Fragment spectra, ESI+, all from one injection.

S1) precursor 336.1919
86.0970/100 = C5H12N+ | 120.0812/59 = C8H10N+ | 143.1180/21 = C7H15N2O+ (loss of C10H11NO3) | 103.0544/21 = C8H7+ | 95.0859/7 = C7H11+
67.0547/6 = C5H7+ | 93.0702/5 = C7H9+ | 81.0702/5 = C6H9+ | 91.0547/4 = C7H7+ | 79.0547/4 = C6H7+
ID: Ion C17H26N3O4+, likely [M+H]+ of C17H25N3O4; structure open. Observed at 17.4 min.
Structure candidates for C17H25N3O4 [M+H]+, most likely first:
- 30% Gly-Leu-Phe, CC(C)CC(NC(=O)CN)C(=O)NC(Cc1ccccc1)C(=O)O
- 17% Leu-Gly-Phe, CC(C)CC(N)C(=O)NCC(=O)NC(Cc1ccccc1)C(=O)O
- 53% none of these

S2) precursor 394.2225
105.0704/100 = C8H9+ | 98.0971/100 = C6H12N+ | 91.0548/88 = C7H7+ | 69.0707/75 = C5H9+ | 116.1073/58 = C6H14NO+
79.0549/45 = C6H7+ | 144.1024/42 = C7H14NO2+ | 86.0967/36 = C5H12N+ | 88.0395/28 = C3H6NO2+ | 93.0699/28 = C7H9+
56.0500/26 = C3H6N+ | 348.2163/25 | 119.0855/25 = C9H11+ | 128.0626/22 = C10H8+• | 55.0548/20 = C4H7+
103.0545/14 = C8H7+ | 81.0704/13 = C6H9+ | 147.1170/13 = C11H15+
ID: Ion C21H32NO6+, likely [M+H]+ of C21H31NO6; structure open. Class: Prenol lipids. Observed at 18.0 min.

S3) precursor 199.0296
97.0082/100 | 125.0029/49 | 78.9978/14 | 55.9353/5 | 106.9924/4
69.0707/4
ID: Not annotated. Observed at 18.1 min.

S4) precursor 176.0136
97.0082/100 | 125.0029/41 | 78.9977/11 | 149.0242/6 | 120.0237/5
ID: No annotation. Observed at 18.6 min.

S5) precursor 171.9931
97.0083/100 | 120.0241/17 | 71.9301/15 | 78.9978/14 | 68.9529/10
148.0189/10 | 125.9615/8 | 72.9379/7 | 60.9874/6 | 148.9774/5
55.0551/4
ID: No annotation. Observed at 18.7 min.

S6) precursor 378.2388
86.0971/100 = C5H12N+ | 72.0815/83 = C4H10N+ | 55.0551/30 = C4H7+ | 120.0811/16 = C8H10N+ | 70.0655/6 = C4H8N+
103.0550/5 = C8H7+ | 169.8645/4 | 91.0539/4 = C7H7+ | 267.7383/4 | 55.0569/4
ID: Ion C20H32N3O4+, likely [M+H]+ of C20H31N3O4; structure open. Class: Polypeptides. Observed at 18.9 min.
Structure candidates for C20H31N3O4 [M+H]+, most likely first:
- 25% Ile-Val-Phe, CCC(C)C(N)C(=O)NC(C(=O)NC(Cc1ccccc1)C(=O)O)C(C)C
- 75% none of these

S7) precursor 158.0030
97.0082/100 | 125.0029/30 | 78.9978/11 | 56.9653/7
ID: Unassigned. Observed at 19.5 min.

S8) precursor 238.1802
126.0552/100 = C6H8NO2+ (loss of C8H16) | 108.0449/32 = C6H6NO+ (loss of C8H18O) | 80.0502/28 = C5H6N+ (loss of C9H18O2) | 70.0659/23 = C4H8N+ (loss of C10H16O2) | 57.0703/11 = C4H9+ (loss of C10H15NO2)
67.0545/8 = C5H7+ (loss of C9H17NO2) | 105.0702/4 = C8H9+ (loss of C6H15NO2)
ID: Ion C14H24NO2+, likely [M+H]+ of C14H23NO2; structure open. Observed at 19.7 min.

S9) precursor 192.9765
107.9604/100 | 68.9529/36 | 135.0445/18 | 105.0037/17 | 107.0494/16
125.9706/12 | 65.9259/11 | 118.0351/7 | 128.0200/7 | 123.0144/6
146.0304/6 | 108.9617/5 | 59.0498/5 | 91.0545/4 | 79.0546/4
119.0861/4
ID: Unknown. Observed at 19.9 min.

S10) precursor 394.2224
88.0400/100 = C3H6NO2+ | 91.0548/41 = C7H7+ | 105.0704/39 = C8H9+ | 119.0857/18 = C9H11+ | 79.0551/18 = C6H7+
93.0700/13 = C7H9+ | 147.1174/13 = C11H15+ | 81.0701/12 = C6H9+ | 117.0703/12 = C9H9+ | 67.0546/11 = C5H7+
131.0857/9 = C10H11+ | 129.0703/9 = C10H9+ | 55.0548/9 = C4H7+ | 95.0499/7 = C6H7O+ | 128.0623/5
143.0857/5 = C11H11+ | 69.0702/4 = C5H9+
ID: Ion C21H32NO6+, likely [M+H]+ of C21H31NO6; structure open. Observed at 19.9 min.

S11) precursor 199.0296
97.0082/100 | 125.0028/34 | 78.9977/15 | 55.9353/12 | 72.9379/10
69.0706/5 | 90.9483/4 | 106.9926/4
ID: No confident match or formula. Observed at 20.5 min.

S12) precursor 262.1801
176.1435/100 = C12H18N+ (loss of C4H6O2) | 118.0657/81 = C8H8N+ (loss of C8H16O2) | 87.0443/42 = C4H7O2+ (loss of C12H17N) | 262.1799/34 = C16H24NO2+ (precursor) | 132.0810/27 = C9H10N+ (loss of C7H14O2)
81.0704/11 = C6H9+ (loss of C10H15NO2) | 79.0546/10 = C6H7+ (loss of C10H17NO2) | 146.0966/9 = C10H12N+ (loss of C6H12O2) | 93.0702/8 = C7H9+ (loss of C9H15NO2) | 55.0546/8 = C4H7+
91.0543/7 = C7H7+ (loss of C9H17NO2) | 196.0455/6 | 119.0850/6 = C9H11+ (loss of C7H13NO2) | 68.9548/6
ID: The ion is C16H24NO2+. Observed at 20.5 min.

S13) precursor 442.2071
171.1171/100 = C13H15+ | 128.0623/90 = C10H8+• | 143.0857/85 = C11H11+ | 91.0548/69 = C7H7+ | 129.0700/60 = C10H9+
105.0704/48 = C8H9+ | 141.0701/41 = C11H9+ | 145.1013/34 = C11H13+ | 117.0705/32 = C9H9+ | 115.0550/28 = C9H7+
131.0856/25 = C10H11+ | 199.1122/25 = C14H15O+ | 156.0931/22 = C12H12+• | 165.0702/22 = C13H9+ | 79.0545/21 = C6H7+
142.0777/19 = C11H10+• | 103.0545/17 = C8H7+ | 217.1231/16 = C14H17O2+
ID: Ion C21H32NO9+, likely [M+NH4]+ of C21H28O9; structure open. Class: Prenol lipids. Observed at 20.7 min.

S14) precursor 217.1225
128.0624/100 = C10H8+• | 91.0548/71 = C7H7+ (loss of C7H10O2) | 115.0546/60 = C9H7+ (loss of C5H10O2) | 129.0710/50 = C10H9+ (loss of C4H8O2) | 141.0699/44 = C11H9+ (loss of C3H8O2)
105.0704/40 = C8H9+ (loss of C6H8O2) | 117.0704/39 = C9H9+ (loss of C5H8O2) | 143.0861/33 = C11H11+ (loss of C3H6O2) | 171.1167/32 = C13H15+ (loss of CH2O2) | 79.0549/25 = C6H7+ (loss of C8H10O2)
156.0940/22 = C12H12+• | 103.0543/16 = C8H7+ (loss of C6H10O2) | 55.0547/16 = C4H7+ (loss of C10H10O2) | 69.0702/15 = C5H9+ (loss of C9H8O2) | 145.1012/14 = C11H13+ (loss of C3H4O2)
95.0491/13 = C6H7O+ (loss of C8H10O) | 131.0857/13 = C10H11+ (loss of C4H6O2) | 81.0700/12 = C6H9+ (loss of C8H8O2)
ID: The ion is C14H17O2+. Co-elutes with S13, which gives this ion as a fragment: possibly formed in the source. Observed at 20.7 min.

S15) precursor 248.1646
119.0859/100 = C9H11+ (loss of C6H11NO2) | 79.0550/43 = C6H7+ (loss of C9H15NO2) | 91.0545/31 = C7H7+ (loss of C8H15NO2) | 185.1325/29 = C14H17+ (loss of CH5NO2) | 129.0702/11 = C10H9+ (loss of C5H13NO2)
117.0702/10 = C9H9+ (loss of C6H13NO2) | 95.0496/9 = C6H7O+ (loss of C9H15NO) | 81.0700/7 = C6H9+ (loss of C9H13NO2) | 108.9045/7 | 105.0701/6 = C8H9+ (loss of C7H13NO2)
115.0547/6 = C9H7+ (loss of C6H15NO2) | 128.0620/6 | 238.7258/6 | 160.9438/5 | 93.0704/5 = C7H9+ (loss of C8H13NO2)
65.0518/5
ID: The ion is C15H22NO2+. Observed at 20.8 min.

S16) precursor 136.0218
136.0217/100 = C7H6NS+ (precursor) | 109.0111/39 = C6H5S+ (loss of HCN) | 65.0394/16 = C5H5+ (loss of C2HNS) | 91.0549/11 | 95.0493/6
53.0390/5 | 93.0575/3 | 94.0413/2 | 81.0703/2 | 79.0545/2
67.9353/2 | 81.0335/2 | 67.0545/2
ID: The ion is C7H6NS+. Class: Benzothiazoles. Observed at 20.8 min.

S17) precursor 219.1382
91.0548/100 = C7H7+ (loss of C7H12O2) | 131.0858/77 = C10H11+ (loss of C4H8O2) | 105.0703/58 = C8H9+ (loss of C6H10O2) | 145.1014/49 = C11H13+ (loss of C3H6O2) | 117.0705/38 = C9H9+ (loss of C5H10O2)
129.0700/31 = C10H9+ (loss of C4H10O2) | 115.0544/27 = C9H7+ (loss of C5H12O2) | 173.1329/22 = C13H17+ (loss of CH2O2) | 130.0779/21 = C10H10+• | 119.0857/21 = C9H11+ (loss of C5H8O2)
116.0623/18 = C9H8+• | 81.0702/18 = C6H9+ (loss of C8H10O2) | 93.0699/12 = C7H9+ (loss of C7H10O2) | 79.0546/11 = C6H7+ (loss of C8H12O2) | 143.0855/10 = C11H11+ (loss of C3H8O2)
128.0621/9 | 95.0497/8 = C6H7O+ (loss of C8H12O) | 69.0702/7 = C5H9+ (loss of C9H10O2)
ID: The ion is C14H19O2+. Observed at 20.9 min.

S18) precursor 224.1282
91.0548/100 = C7H7+ (loss of C5H11NO3) | 93.0703/83 = C7H9+ (loss of C5H9NO3) | 56.9430/74 | 72.9379/72 | 95.0499/61 = C6H7O+ (loss of C6H11NO2)
79.0547/48 = C6H7+ (loss of C6H11NO3) | 131.9741/46 | 65.0390/43 = C5H5+ (loss of C7H13NO3) | 149.0238/43 | 53.0391/39 = C4H5+ (loss of C8H13NO3)
90.9480/30 | 97.0077/29 | 100.8946/26 | 55.9349/13 | 121.0652/13 = C8H9O+ (loss of C4H9NO2)
132.9587/12 | 121.0288/11 = C7H5O2+ (loss of C5H13NO) | 105.0451/11
ID: The ion is C12H18NO3+. Observed at 21.0 min.

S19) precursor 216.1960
55.0551/100 = C4H7+ (loss of C8H19NO2) | 69.0707/68 = C5H9+ (loss of C7H17NO2) | 138.0345/62 | 198.1855/57 = C12H24NO+ (loss of H2O) | 97.0078/37
83.0857/33 = C6H11+ (loss of C6H15NO2) | 166.0293/23 | 67.0547/13 = C5H7+ (loss of C7H19NO2) | 97.1014/13 = C7H13+ (loss of C5H13NO2) | 81.0701/13 = C6H9+ (loss of C6H17NO2)
53.0028/12 = C3HO+ (loss of C9H25NO) | 57.0704/12 = C4H9+ (loss of C8H17NO2) | 79.0545/11 = C6H7+ (loss of C6H19NO2) | 95.0860/10 = C7H11+ (loss of C5H15NO2) | 107.0855/9 = C8H11+ (loss of C4H15NO2)
93.0700/9 = C7H9+ (loss of C5H17NO2) | 78.9975/8 | 199.1908/7
ID: The ion is C12H26NO2+. Observed at 21.1 min.

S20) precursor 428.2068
132.0810/100 = C9H10N+ | 130.0653/74 = C9H8N+ | 91.0548/73 = C7H7+ | 105.0703/72 = C8H9+ | 103.0547/44 = C8H7+
117.0577/39 = C8H7N+• | 79.0549/35 = C6H7+ | 115.0546/25 = C9H7+ | 120.0812/20 = C8H10N+ | 133.0843/19
131.0685/13 | 95.0497/12 = C6H7O+ | 119.0859/12 = C9H11+ | 128.0623/11 = C10H8+• | 117.0701/10 = C9H9+
93.0705/10 = C7H9+ | 53.0394/9 = C4H5+ | 106.0734/7
ID: Best ion formula, uncertain: C24H30NO6+. Observed at 21.2 min.

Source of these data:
Instrument: Thermo-Fisher Q-Orbitrap MS/MS
Preparation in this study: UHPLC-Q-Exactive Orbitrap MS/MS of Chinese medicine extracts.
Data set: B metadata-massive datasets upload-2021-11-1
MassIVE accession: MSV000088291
